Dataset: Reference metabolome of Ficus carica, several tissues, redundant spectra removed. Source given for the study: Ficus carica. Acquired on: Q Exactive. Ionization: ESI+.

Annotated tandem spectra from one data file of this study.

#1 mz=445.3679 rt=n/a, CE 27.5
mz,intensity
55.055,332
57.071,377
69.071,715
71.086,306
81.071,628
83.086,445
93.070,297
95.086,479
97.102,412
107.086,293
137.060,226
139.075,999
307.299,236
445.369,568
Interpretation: The ion is C29H49O3+.
Possible structures for C29H48O3 [M+H]+ (probability): Cc1c(C)c2c(c(C=O)c1O)CCC(C)(CCCC(C)CCCC(C)CCCC(C)C)O2, p=0.08; CC(=CCC1=C(C)C(=O)C2(C)OC2(C)C1=O)CCCC(C)CCCC(C)CCCC(C)C, p=0.04; something else, p=0.88
Peaks: 55.055 C4H7+; 57.071 C4H9+; 69.071 C5H9+; 71.086 C5H11+; 81.071 C6H9+; 83.086 C6H11+; 93.070 C7H9+; 95.086 C7H11+; 97.102 C7H13+; 107.086 C8H11+; 137.060 C8H9O2+; 139.075 C8H11O2+; 307.299 C21H39O+; 445.369 C29H49O3+ precursor

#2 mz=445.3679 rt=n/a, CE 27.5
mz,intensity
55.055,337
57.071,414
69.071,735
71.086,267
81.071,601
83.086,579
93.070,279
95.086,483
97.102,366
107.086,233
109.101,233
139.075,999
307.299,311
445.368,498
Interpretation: The ion is C29H49O3+.
Possible structures for C29H48O3 [M+H]+ (probability): Cc1c(C)c2c(c(C=O)c1O)CCC(C)(CCCC(C)CCCC(C)CCCC(C)C)O2, p=0.08; CC(=CCC1=C(C)C(=O)C2(C)OC2(C)C1=O)CCCC(C)CCCC(C)CCCC(C)C, p=0.04; something else, p=0.88
Peaks: 55.055 C4H7+; 57.071 C4H9+; 69.071 C5H9+; 71.086 C5H11+; 81.071 C6H9+; 83.086 C6H11+; 93.070 C7H9+; 95.086 C7H11+; 97.102 C7H13+; 107.086 C8H11+; 109.101 C8H13+; 139.075 C8H11O2+; 307.299 C21H39O+; 445.368 C29H49O3+ precursor

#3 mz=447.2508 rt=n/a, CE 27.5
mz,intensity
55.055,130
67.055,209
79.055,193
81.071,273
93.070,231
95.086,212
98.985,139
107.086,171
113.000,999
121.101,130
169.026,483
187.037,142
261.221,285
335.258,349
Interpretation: C22H40O7P+; most likely C22H39O7P as [M+H]+. No structure assigned. Class: Glycerophospholipids.
Possible structures for C22H39O7P [M+H]+ (probability): CCC=CCC=CCC=CCCCCCCCC(=O)OCC(O)COP(=O)(O)OC (in silico), p=0.11; CCC=CCC=CCC=CCCCCCCCC(=O)OC(CO)COP(=O)(O)OC (in silico), p=0.04; something else, p=0.85
Peaks: 55.055 C4H7+; 67.055 C5H7+; 79.055 C6H7+; 81.071 C6H9+; 93.070 C7H9+; 95.086 C7H11+; 98.985 H4O4P+; 107.086 C8H11+; 113.000 CH6O4P+; 121.101 C9H13+; 169.026 C4H10O5P+; 187.037 C4H12O6P+; 261.221 C18H29O+; 335.258 C21H35O3+

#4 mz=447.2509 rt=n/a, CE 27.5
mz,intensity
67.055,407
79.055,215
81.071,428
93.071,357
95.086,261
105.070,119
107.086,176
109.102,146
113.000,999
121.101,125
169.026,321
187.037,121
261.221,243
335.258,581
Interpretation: C22H40O7P+; most likely C22H39O7P as [M+H]+. No structure assigned.
Possible structures for C22H39O7P [M+H]+ (probability): CCC=CCC=CCC=CCCCCCCCC(=O)OCC(O)COP(=O)(O)OC (in silico), p=0.11; CCC=CCC=CCC=CCCCCCCCC(=O)OC(CO)COP(=O)(O)OC (in silico), p=0.04; something else, p=0.85
Peaks: 67.055 C5H7+; 79.055 C6H7+; 81.071 C6H9+; 93.071 C7H9+; 95.086 C7H11+; 105.070 C8H9+; 107.086 C8H11+; 109.102 C8H13+; 113.000 CH6O4P+; 121.101 C9H13+; 169.026 C4H10O5P+; 187.037 C4H12O6P+; 261.221 C18H29O+; 335.258 C21H35O3+

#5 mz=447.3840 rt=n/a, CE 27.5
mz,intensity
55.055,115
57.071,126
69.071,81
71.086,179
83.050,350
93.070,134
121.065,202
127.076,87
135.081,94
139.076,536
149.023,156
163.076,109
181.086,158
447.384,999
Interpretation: C29H51O3+; most likely C29H50O3 as [M+H]+. No structure assigned.
Possible structures for C29H50O3 [M+H]+ (probability): CC1=C(C)C(=O)C2(CCC(C)CCCC(C)CCCC(C)CCCC(C)C)OC2(C)C1=O, p=0.11; Tocopherylquinone, CC1=C(C)C(=O)C(CCC(C)(O)CCCC(C)CCCC(C)CCCC(C)C)=C(C)C1=O, p=0.08; CC1=C(C)C2=C(CCC(C)(CCCC(C)CCCC(C)CCCC(C)C)O2)C(C)(O)C1=O, p=0.05; something else, p=0.76
Peaks: 55.055 C4H7+; 57.071 C4H9+; 69.071 C5H9+; 71.086 C5H11+; 83.050 C5H7O+; 93.070 C7H9+; 121.065 C8H9O+; 127.076 C7H11O2+; 135.081 C9H11O+; 139.076 C8H11O2+; 163.076 C10H11O2+; 181.086 C10H13O3+; 447.384 C29H51O3+ precursor

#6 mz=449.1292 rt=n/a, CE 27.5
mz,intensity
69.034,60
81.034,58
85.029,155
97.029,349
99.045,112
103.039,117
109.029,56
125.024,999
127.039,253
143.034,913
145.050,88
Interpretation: C18H25O13+; most likely C18H24O13 as [M+H]+. No structure assigned. Class: Saccharolipids.
Possible structures for C18H24O13 [M+H]+ (probability): CC(O)(CC(=O)O)CC(=O)OCC1OC(Oc2c(CO)occc2=O)C(O)C(O)C1O (in silico), p=0.16; something else, p=0.84
Peaks: 69.034 C4H5O+; 81.034 C5H5O+; 85.029 C4H5O2+; 97.029 C5H5O2+; 99.045 C5H7O2+; 103.039 C4H7O3+; 109.029 C6H5O2+; 125.024 C6H5O3+; 127.039 C6H7O3+; 143.034 C6H7O4+; 145.050 C6H9O4+

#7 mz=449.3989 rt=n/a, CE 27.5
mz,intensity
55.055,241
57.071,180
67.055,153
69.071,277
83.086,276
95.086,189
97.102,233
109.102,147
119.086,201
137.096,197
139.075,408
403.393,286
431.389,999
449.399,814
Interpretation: The ion is C29H53O3+.
Peaks: 55.055 C4H7+; 57.071 C4H9+; 67.055 C5H7+; 69.071 C5H9+; 83.086 C6H11+; 95.086 C7H11+; 97.102 C7H13+; 109.102 C8H13+; 119.086 C9H11+; 137.096 C9H13O+; 139.075 C8H11O2+; 403.393 C28H51O+ loss of CH2O2; 431.389 C29H51O2+ loss of H2O; 449.399 C29H53O3+ precursor

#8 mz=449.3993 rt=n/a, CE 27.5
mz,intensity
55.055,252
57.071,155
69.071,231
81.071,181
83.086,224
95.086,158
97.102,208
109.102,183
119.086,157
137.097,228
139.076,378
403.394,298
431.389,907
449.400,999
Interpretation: The ion is C29H53O3+.
Peaks: 55.055 C4H7+; 57.071 C4H9+; 69.071 C5H9+; 81.071 C6H9+; 83.086 C6H11+; 95.086 C7H11+; 97.102 C7H13+; 109.102 C8H13+; 119.086 C9H11+; 137.097 C9H13O+; 139.076 C8H11O2+; 403.394 C28H51O+ loss of CH2O2; 431.389 C29H51O2+ loss of H2O; 449.400 C29H53O3+ precursor

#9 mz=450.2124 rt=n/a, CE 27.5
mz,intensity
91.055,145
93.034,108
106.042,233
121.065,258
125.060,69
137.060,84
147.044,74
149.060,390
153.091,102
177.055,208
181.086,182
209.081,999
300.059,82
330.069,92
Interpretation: C23H32NO8+; most likely C23H28O8 as [M+NH4]+. No structure assigned.
Peaks: 91.055 C7H7+; 93.034 C6H5O+; 106.042 C7H6O+•; 121.065 C8H9O+; 125.060 C7H9O2+; 137.060 C8H9O2+; 147.044 C9H7O2+; 149.060 C9H9O2+; 153.091 C9H13O2+; 177.055 C10H9O3+; 181.086 C10H13O3+; 209.081 C11H13O4+

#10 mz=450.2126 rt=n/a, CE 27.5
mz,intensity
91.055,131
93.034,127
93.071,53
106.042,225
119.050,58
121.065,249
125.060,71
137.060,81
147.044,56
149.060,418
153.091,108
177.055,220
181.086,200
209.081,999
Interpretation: C23H32NO8+; most likely C23H28O8 as [M+NH4]+. No structure assigned.
Peaks: 91.055 C7H7+; 93.034 C6H5O+; 93.071 C7H9+; 106.042 C7H6O+•; 119.050 C8H7O+; 121.065 C8H9O+; 125.060 C7H9O2+; 137.060 C8H9O2+; 147.044 C9H7O2+; 149.060 C9H9O2+; 153.091 C9H13O2+; 177.055 C10H9O3+; 181.086 C10H13O3+; 209.081 C11H13O4+

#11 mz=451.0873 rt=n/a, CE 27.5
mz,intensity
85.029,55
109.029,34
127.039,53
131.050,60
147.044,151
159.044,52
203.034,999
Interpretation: The ion is C20H19O12+. Class: Coumarins and derivatives.
Peaks: 85.029 C4H5O2+; 127.039 C6H7O3+; 131.050 C9H7O+; 147.044 C9H7O2+; 159.044 C10H7O2+; 203.034 C11H7O4+

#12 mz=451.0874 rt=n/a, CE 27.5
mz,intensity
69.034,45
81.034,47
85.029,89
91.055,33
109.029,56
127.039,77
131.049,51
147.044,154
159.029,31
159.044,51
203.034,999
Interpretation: The ion is C20H19O12+.
Peaks: 69.034 C4H5O+; 81.034 C5H5O+; 85.029 C4H5O2+; 109.029 C6H5O2+; 127.039 C6H7O3+; 131.049 C9H7O+; 147.044 C9H7O2+; 159.044 C10H7O2+; 203.034 C11H7O4+

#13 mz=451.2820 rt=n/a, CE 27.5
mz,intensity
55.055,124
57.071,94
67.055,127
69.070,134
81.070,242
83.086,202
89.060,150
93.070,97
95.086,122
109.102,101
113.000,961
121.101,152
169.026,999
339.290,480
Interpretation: C22H44O7P+; most likely C22H43O7P as [M+H]+. No structure assigned. Class: Glycerophospholipids.
Possible structures for C22H43O7P [M+H]+ (probability): CCCCCCCCC=CCCCCCCCC(=O)OCC(O)COP(=O)(O)OC, p=0.50; CCCCCCCCC=CCCCCCCCC(=O)OC(CO)COP(=O)(O)OC, p=0.07; something else, p=0.43
Peaks: 55.055 C4H7+; 57.071 C4H9+; 67.055 C5H7+; 69.070 C5H9+; 81.070 C6H9+; 83.086 C6H11+; 89.060 C4H9O2+; 93.070 C7H9+; 95.086 C7H11+; 109.102 C8H13+; 113.000 CH6O4P+; 121.101 C9H13+; 169.026 C4H10O5P+; 339.290 C21H39O3+

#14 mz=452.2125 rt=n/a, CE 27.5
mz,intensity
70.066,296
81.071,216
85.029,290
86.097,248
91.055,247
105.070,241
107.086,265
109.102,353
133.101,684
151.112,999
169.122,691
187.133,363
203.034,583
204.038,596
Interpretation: The ion is C19H34NO11+.
Peaks: 81.071 C6H9+; 85.029 C4H5O2+; 91.055 C7H7+; 105.070 C8H9+; 107.086 C8H11+; 109.102 C8H13+; 133.101 C10H13+; 151.112 C10H15O+; 169.122 C10H17O2+; 187.133 C10H19O3+; 203.034 C11H7O4+

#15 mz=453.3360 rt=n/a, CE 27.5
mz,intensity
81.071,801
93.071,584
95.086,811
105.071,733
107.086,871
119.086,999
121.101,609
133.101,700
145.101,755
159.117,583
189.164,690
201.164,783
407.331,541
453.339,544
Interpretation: Precursor ion composition C30H45O3+; no structure assigned.
Peaks: 81.071 C6H9+; 93.071 C7H9+; 95.086 C7H11+; 105.071 C8H9+; 107.086 C8H11+; 119.086 C9H11+; 121.101 C9H13+; 133.101 C10H13+; 145.101 C11H13+; 159.117 C12H15+; 189.164 C14H21+; 201.164 C15H21+; 407.331 C29H43O+ loss of CH2O2; 453.339 C30H45O3+ precursor

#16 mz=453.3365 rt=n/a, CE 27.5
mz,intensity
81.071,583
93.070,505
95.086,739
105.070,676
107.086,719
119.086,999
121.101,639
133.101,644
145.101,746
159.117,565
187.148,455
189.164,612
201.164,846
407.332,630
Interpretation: The ion is C30H45O3+. Class: Prenol lipids.
Peaks: 81.071 C6H9+; 93.070 C7H9+; 95.086 C7H11+; 105.070 C8H9+; 107.086 C8H11+; 119.086 C9H11+; 121.101 C9H13+; 133.101 C10H13+; 145.101 C11H13+; 159.117 C12H15+; 187.148 C14H19+; 189.164 C14H21+; 201.164 C15H21+; 407.332 C29H43O+ loss of CH2O2

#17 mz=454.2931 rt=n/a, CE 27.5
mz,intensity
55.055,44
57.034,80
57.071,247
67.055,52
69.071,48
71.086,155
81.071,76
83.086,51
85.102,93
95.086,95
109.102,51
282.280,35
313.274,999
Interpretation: Level 3: LPE 16:0 | C21H44NO7P | [M+H]+. The spectrum gives chain length, not branching or attachment site.
Peaks: 55.055 C4H7+; 57.034 C3H5O+; 57.071 C4H9+; 67.055 C5H7+; 69.071 C5H9+; 71.086 C5H11+; 81.071 C6H9+; 83.086 C6H11+; 85.102 C6H13+; 95.086 C7H11+; 109.102 C8H13+; 313.274 C19H37O3+

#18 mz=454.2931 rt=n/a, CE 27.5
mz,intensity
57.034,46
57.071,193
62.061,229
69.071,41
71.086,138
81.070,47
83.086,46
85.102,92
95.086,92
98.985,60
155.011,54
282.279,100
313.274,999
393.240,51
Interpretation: Level 3: LPE 16:0 | C21H44NO7P | [M+H]+.
Peaks: 57.034 C3H5O+; 57.071 C4H9+; 62.061 C2H8NO+; 69.071 C5H9+; 71.086 C5H11+; 81.070 C6H9+; 83.086 C6H11+; 85.102 C6H13+; 95.086 C7H11+; 98.985 H4O4P+; 155.011 C3H8O5P+; 313.274 C19H37O3+; 393.240 C19H38O6P+ loss of C2H7NO

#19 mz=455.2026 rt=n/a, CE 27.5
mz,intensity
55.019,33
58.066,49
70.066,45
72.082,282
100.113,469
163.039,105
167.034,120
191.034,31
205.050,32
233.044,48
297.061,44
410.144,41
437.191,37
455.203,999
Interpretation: Unassigned.

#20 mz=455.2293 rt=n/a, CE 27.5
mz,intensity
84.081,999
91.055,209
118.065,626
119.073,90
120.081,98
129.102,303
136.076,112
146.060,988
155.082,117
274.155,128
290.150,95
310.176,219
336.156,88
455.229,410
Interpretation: The ion is C24H31N4O5+.
Peaks: 84.081 C5H10N+; 91.055 C7H7+; 118.065 C8H8N+; 120.081 C8H10N+; 129.102 C6H13N2O+; 136.076 C8H10NO+; 146.060 C9H8NO+; 155.082 C7H11N2O2+; 274.155 C15H20N3O2+; 290.150 C15H20N3O3+; 310.176 C15H24N3O4+; 336.156 C16H22N3O5+; 455.229 C24H31N4O5+ precursor

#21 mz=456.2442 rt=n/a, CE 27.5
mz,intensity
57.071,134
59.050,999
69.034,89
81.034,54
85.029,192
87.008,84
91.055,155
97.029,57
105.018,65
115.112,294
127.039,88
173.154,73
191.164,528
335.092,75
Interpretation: C19H38NO11+; most likely C19H34O11 as [M+NH4]+. No structure assigned. Class: Fatty Acyls.
Peaks: 57.071 C4H9+; 59.050 C3H7O+; 69.034 C4H5O+; 81.034 C5H5O+; 85.029 C4H5O2+; 87.008 C3H3O3+; 91.055 C7H7+; 97.029 C5H5O2+; 105.018 C3H5O4+; 115.112 C7H15O+; 127.039 C6H7O3+; 173.154 C10H21O2+; 191.164 C10H23O3+

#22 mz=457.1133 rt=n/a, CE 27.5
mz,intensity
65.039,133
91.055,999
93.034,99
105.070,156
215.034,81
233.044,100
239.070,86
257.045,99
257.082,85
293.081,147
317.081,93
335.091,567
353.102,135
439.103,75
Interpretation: Best ion formula, uncertain: C23H21O10+.
Peaks: 65.039 C5H5+; 91.055 C7H7+; 93.034 C6H5O+; 105.070 C8H9+; 215.034 C12H7O4+; 233.044 C12H9O5+; 239.070 C15H11O3+; 257.045 C14H9O5+; 257.082 C15H13O4+; 293.081 C18H13O4+; 317.081 C20H13O4+; 335.091 C20H15O5+; 353.102 C20H17O6+; 439.103 C23H19O9+ loss of H2O

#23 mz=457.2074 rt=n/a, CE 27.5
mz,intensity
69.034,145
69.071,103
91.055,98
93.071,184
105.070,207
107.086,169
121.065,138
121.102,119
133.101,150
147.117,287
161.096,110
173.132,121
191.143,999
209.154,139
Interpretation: The ion is C22H33O10+.
Peaks: 69.034 C4H5O+; 69.071 C5H9+; 91.055 C7H7+; 93.071 C7H9+; 105.070 C8H9+; 107.086 C8H11+; 121.065 C8H9O+; 121.102 C9H13+; 133.101 C10H13+; 147.117 C11H15+; 161.096 C11H13O+; 173.132 C13H17+; 191.143 C13H19O+; 209.154 C13H21O2+

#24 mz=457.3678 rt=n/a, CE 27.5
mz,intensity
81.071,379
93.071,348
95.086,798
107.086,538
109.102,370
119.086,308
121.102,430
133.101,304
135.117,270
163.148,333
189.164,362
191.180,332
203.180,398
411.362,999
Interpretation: C30H49O3+; most likely C30H48O3 as [M+H]+. No structure assigned. Class: Prenol lipids.
Possible structures for C30H48O3 [M+H]+ (probability): Oleanolic acid, CC1(C)CCC2(C(=O)O)CCC3(C)C(=CCC4C5(C)CCC(O)C(C)(C)C5CCC43C)C2C1, p=0.30; Ursolic acid, CC1CCC2(C(=O)O)CCC3(C)C(=CCC4C5(C)CCC(O)C(C)(C)C5CCC43C)C2C1C, p=0.15; CC(C)=C1CCC2(C(=O)O)CCC3(C)C(CCC4C5(C)CCC(O)C(C)(C)C5CCC43C)C12, p=0.08; 28-oxoallobetulin, CC1(C)CCC23CCC4(C)C(CCC5C6(C)CCC(O)C(C)(C)C6CCC54C)C2C1OC3=O, p=0.04; Maprounic acid, CC1(C)CCC2(C(=O)O)CC=C3C(C)(CCC4C3(C)CCC3C(C)(C)C(O)CCC43C)C2C1, p=0.03; something else, p=0.40
Peaks: 81.071 C6H9+; 93.071 C7H9+; 95.086 C7H11+; 107.086 C8H11+; 109.102 C8H13+; 119.086 C9H11+; 121.102 C9H13+; 133.101 C10H13+; 135.117 C10H15+; 163.148 C12H19+; 189.164 C14H21+; 191.180 C14H23+; 203.180 C15H23+; 411.362 C29H47O+ loss of CH2O2

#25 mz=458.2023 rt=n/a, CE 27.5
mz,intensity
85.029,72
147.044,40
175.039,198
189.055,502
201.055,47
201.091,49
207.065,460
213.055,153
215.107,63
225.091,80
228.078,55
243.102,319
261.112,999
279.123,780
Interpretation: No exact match. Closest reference: Toddalolactone 3'-O-beta-D-glucopyranoside, COc1cc2oc(=O)ccc2c(OC)c1CC(O)C(C)(C)OC1OC(CO)C(O)C(O)C1O ([M+NH4]+ 488.2126), shifted by -30.0106 (-CH2O). Formula C21H28O10, [M+NH4]+. The scaffold is a hypothesis.
Peaks: 85.029 C4H5O2+; 147.044 C9H7O2+; 175.039 C10H7O3+; 189.055 C11H9O3+; 207.065 C11H11O4+; 243.102 C15H15O3+; 261.112 C15H17O4+; 279.123 C15H19O5+

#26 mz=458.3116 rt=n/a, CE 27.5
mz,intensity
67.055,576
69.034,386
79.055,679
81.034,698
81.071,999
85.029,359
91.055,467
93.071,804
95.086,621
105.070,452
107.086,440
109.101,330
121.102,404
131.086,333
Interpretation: C24H44NO7+; most likely C24H40O7 as [M+NH4]+. No structure assigned.
Peaks: 67.055 C5H7+; 69.034 C4H5O+; 79.055 C6H7+; 81.034 C5H5O+; 81.071 C6H9+; 85.029 C4H5O2+; 91.055 C7H7+; 93.071 C7H9+; 95.086 C7H11+; 105.070 C8H9+; 107.086 C8H11+; 109.101 C8H13+; 121.102 C9H13+; 131.086 C10H11+

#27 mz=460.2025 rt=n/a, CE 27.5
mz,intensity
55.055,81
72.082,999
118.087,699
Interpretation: Unknown.

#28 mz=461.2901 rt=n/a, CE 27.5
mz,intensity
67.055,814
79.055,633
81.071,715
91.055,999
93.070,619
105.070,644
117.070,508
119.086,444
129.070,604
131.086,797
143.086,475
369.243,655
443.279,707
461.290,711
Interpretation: The ion is C27H41O6+.
Peaks: 67.055 C5H7+; 79.055 C6H7+; 81.071 C6H9+; 91.055 C7H7+; 93.070 C7H9+; 105.070 C8H9+; 117.070 C9H9+; 119.086 C9H11+; 129.070 C10H9+; 131.086 C10H11+; 143.086 C11H11+; 369.243 C24H33O3+ loss of C3H8O3; 443.279 C27H39O5+ loss of H2O; 461.290 C27H41O6+ precursor

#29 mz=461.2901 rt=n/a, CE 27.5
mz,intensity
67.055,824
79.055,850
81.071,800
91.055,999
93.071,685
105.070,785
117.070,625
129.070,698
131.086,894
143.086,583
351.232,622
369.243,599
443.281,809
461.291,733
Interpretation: The ion is C27H41O6+.
Peaks: 67.055 C5H7+; 79.055 C6H7+; 81.071 C6H9+; 91.055 C7H7+; 93.071 C7H9+; 105.070 C8H9+; 117.070 C9H9+; 129.070 C10H9+; 131.086 C10H11+; 143.086 C11H11+; 351.232 C24H31O2+; 369.243 C24H33O3+ loss of C3H8O3; 443.281 C27H39O5+ loss of H2O; 461.291 C27H41O6+ precursor

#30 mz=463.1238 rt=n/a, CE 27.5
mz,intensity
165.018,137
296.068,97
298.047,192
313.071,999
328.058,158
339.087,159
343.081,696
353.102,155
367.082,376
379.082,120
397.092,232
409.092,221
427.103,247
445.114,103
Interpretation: Neutral formula C22H22O11 ([M+H]+); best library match Isoscoparin, SMILES COc1cc(-c2cc(=O)c3c(O)c(C4OC(CO)C(O)C(O)C4O)c(O)cc3o2)ccc1O. Regioisomers cannot be ruled out by MS2. Compound class: Phenylpropanoids and polyketides / Flavonoids.
Peaks: 165.018 C8H5O4+; 298.047 C16H10O6+•; 313.071 C17H13O6+; 328.058 C17H12O7+•; 339.087 C19H15O6+; 343.081 C18H15O7+; 353.102 C20H17O6+; 367.082 C20H15O7+ loss of C2H8O4; 379.082 C21H15O7+ loss of CH8O4; 397.092 C21H17O8+ loss of CH6O3; 409.092 C22H17O8+ loss of 3 H2O; 427.103 C22H19O9+ loss of 2 H2O; 445.114 C22H21O10+ loss of H2O

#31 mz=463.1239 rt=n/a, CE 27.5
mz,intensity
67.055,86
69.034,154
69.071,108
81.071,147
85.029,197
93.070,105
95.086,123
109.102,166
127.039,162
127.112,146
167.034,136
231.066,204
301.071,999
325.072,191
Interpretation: The ion is C22H23O11+.
Peaks: 67.055 C5H7+; 69.034 C4H5O+; 69.071 C5H9+; 81.071 C6H9+; 85.029 C4H5O2+; 93.070 C7H9+; 95.086 C7H11+; 109.102 C8H13+; 127.039 C6H7O3+; 127.112 C8H15O+; 167.034 C8H7O4+; 231.066 C13H11O4+; 301.071 C16H13O6+; 325.072 C18H13O6+

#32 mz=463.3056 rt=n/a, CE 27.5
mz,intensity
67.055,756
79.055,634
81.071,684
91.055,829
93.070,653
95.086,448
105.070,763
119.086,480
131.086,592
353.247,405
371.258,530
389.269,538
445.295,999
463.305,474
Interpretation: The ion is C27H43O6+.
Peaks: 67.055 C5H7+; 79.055 C6H7+; 81.071 C6H9+; 91.055 C7H7+; 93.070 C7H9+; 95.086 C7H11+; 105.070 C8H9+; 119.086 C9H11+; 131.086 C10H11+; 353.247 C24H33O2+; 371.258 C24H35O3+ loss of C3H8O3; 389.269 C24H37O4+ loss of C3H6O2; 445.295 C27H41O5+ loss of H2O; 463.305 C27H43O6+ precursor

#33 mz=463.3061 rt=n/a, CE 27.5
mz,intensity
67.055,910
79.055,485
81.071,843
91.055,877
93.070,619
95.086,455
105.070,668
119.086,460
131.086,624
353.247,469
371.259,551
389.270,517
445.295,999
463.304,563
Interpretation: The ion is C27H43O6+.
Peaks: 67.055 C5H7+; 79.055 C6H7+; 81.071 C6H9+; 91.055 C7H7+; 93.070 C7H9+; 95.086 C7H11+; 105.070 C8H9+; 119.086 C9H11+; 131.086 C10H11+; 371.259 C24H35O3+ loss of C3H8O3; 389.270 C24H37O4+ loss of C3H6O2; 445.295 C27H41O5+ loss of H2O; 463.304 C27H43O6+ precursor
